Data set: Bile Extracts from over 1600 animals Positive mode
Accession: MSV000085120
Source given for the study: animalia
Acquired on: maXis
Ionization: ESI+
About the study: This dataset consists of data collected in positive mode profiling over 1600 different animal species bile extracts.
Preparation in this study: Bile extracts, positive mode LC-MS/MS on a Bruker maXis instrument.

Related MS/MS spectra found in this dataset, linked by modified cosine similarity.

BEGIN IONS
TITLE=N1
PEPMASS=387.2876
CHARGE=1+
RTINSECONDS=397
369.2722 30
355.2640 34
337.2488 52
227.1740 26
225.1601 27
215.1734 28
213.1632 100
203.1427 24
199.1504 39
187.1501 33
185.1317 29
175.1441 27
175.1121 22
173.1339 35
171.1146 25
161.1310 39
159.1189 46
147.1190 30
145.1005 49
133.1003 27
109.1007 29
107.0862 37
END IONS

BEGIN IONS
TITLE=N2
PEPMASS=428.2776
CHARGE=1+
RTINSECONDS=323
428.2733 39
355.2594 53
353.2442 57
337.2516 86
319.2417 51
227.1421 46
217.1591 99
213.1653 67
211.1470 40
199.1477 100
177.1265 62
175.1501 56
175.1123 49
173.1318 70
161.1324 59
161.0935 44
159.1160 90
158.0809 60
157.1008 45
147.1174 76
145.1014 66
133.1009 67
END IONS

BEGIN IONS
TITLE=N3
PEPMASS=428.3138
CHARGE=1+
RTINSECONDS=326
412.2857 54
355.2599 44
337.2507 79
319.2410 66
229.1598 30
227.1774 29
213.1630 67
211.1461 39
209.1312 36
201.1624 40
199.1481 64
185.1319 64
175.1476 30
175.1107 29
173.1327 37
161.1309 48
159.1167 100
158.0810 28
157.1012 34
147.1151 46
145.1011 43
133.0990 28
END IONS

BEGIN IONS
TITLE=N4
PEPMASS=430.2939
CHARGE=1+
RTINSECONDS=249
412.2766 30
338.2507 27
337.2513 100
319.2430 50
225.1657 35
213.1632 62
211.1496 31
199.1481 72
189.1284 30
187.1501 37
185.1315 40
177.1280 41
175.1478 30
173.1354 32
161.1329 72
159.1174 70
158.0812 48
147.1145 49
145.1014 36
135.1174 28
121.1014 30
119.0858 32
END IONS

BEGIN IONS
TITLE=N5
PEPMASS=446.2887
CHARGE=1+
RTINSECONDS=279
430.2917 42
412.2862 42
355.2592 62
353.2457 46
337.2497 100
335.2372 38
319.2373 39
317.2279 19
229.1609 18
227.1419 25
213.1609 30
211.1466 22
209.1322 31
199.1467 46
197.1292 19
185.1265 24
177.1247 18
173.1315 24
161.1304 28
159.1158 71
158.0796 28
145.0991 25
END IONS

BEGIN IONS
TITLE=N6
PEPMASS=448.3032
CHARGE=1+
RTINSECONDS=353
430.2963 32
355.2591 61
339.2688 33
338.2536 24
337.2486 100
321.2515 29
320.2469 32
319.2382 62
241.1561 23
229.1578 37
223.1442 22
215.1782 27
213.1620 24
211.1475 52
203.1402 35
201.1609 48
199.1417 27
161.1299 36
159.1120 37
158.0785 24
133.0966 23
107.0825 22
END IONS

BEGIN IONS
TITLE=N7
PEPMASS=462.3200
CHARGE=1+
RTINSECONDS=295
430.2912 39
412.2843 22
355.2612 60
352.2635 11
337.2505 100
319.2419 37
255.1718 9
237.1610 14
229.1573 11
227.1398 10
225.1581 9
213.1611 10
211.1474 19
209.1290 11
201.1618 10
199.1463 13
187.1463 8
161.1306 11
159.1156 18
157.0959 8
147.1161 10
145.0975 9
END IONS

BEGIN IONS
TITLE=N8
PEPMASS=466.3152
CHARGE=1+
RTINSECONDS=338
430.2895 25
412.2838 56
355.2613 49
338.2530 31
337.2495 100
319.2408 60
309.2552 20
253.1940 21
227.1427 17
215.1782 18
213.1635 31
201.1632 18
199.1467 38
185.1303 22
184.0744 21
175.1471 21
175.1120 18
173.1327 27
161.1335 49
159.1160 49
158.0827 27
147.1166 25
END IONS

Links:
N8 = N5 +H4O (20.0265)
N8 = N4 +H4O2 (36.0213)
N7 = N5 +CH4 (16.0313)
N5 = N2 +H2O (18.0110)
N6 = N5 +H2 (2.0145)
N4 = N3 +O -CH2 (1.9801)
N4 = N1 +CHNO (43.0064)

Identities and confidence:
N8: Neutral formula C26H43NO6 ([M+H]+); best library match glycohyocholic acid, SMILES C1CC2(C)C(C(C)CCC(=O)NCC(=O)O)CCC2C2C(O)C(O)C3CC(O)CCC3(C)C12.
N5: Ion formula C26H40NO5+; adduct and structure open.
N4: Ion formula C26H40NO4+; adduct and structure open. Likely class: Steroids and steroid derivatives. (p = 1.00)
N7: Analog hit: glycohyocholic acid | CC(CCC(=O)NCC(=O)O)C1CCC2C3C(O)C(O)C4CC(O)CCC4(C)C3CCC12C | [M+H-H2O]+ | delta +14.0157 | +CH2. That gives C27H44NO5+. Most simply one more CH2 (methylated form or homolog), position undetermined. The scaffold is a hypothesis.
N2: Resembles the [M+H-2H2O]+ spectrum of glycohyocholic acid (CC(CCC(=O)NCC(=O)O)C1CCC2C3C(O)C(O)C4CC(O)CCC4(C)C3CCC12C, m/z 430.2952); the precursor differs by -H2. That gives C26H38NO4+. The link is tentative.
N6: Ion formula C26H42NO5+; adduct and structure open. Likely class: Steroids and steroid derivatives.
N3: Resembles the [M+H-2H2O]+ spectrum of glycohyocholic acid (CC(CCC(=O)NCC(=O)O)C1CCC2C3C(O)C(O)C4CC(O)CCC4(C)C3CCC12C, m/z 430.2952); the precursor differs by +CH2 -O. Ion formula C27H42NO3+. The link is tentative.
N1: Main product ions: 337.2488 C24H33O+, 213.1632 C16H21+, 145.1005 C11H13+. Ion formula C25H39O3+; adduct and structure open. Likely class: Steroids and steroid derivatives. (p = 1.00)
